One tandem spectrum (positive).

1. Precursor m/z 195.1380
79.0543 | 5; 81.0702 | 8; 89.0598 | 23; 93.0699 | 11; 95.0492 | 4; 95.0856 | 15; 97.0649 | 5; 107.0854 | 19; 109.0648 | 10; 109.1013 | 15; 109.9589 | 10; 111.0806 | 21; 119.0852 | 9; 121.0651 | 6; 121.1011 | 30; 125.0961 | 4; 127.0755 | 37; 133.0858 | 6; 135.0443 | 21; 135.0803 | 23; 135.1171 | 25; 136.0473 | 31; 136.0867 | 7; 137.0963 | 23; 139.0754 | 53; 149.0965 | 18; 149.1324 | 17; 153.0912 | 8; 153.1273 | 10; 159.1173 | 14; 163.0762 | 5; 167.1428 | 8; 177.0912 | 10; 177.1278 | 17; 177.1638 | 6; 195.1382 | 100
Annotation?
C12H19O2+; most likely C12H18O2 as [M+H]+. No structure assigned. Elutes at 525 s.
Fragment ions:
- 79.0543 = C6H7+
- 81.0702 = C6H9+
- 93.0699 = C7H9+
- 95.0492 = C6H7O+
- 95.0856 = C7H11+
- 97.0649 = C6H9O+ (loss of C6H10O)
- 107.0854 = C8H11+ (loss of C4H8O2)
- 109.0648 = C7H9O+ (loss of C5H10O)
- 109.1013 = C8H13+ (loss of C4H6O2)
- 111.0806 = C7H11O+ (loss of C5H8O)
- 119.0852 = C9H11+ (loss of C3H8O2)
- 121.0651 = C8H9O+ (loss of C4H10O)
- 121.1011 = C9H13+ (loss of C3H6O2)
- 125.0961 = C8H13O+ (loss of C4H6O)
- 127.0755 = C7H11O2+ (loss of C5H8)
- 135.0803 = C9H11O+ (loss of C3H8O)
- 135.1171 = C10H15+ (loss of C2H4O2)
- 137.0963 = C9H13O+ (loss of C3H6O)
- 139.0754 = C8H11O2+ (loss of C4H8)
- 149.0965 = C10H13O+ (loss of C2H6O)
- 149.1324 = C11H17+ (loss of CH2O2)
- 153.0912 = C9H13O2+ (loss of C3H6)
- 153.1273 = C10H17O+ (loss of C2H2O)
- 159.1173 = C12H15+ (loss of 2 H2O)
- 167.1428 = C11H19O+ (loss of CO)
- 177.1278 = C12H17O+ (loss of H2O)
- 195.1382 = C12H19O2+ (precursor)

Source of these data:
Source given for the study: environmental samples
Acquired on: Q Exactive
Preparation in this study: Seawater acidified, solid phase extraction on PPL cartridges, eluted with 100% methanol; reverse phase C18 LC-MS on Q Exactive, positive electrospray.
Extract: solid phase extraction (PPL), methanol
Method: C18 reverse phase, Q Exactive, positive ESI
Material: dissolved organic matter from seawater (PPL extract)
Title: Lab ETNP 2017 and 2018
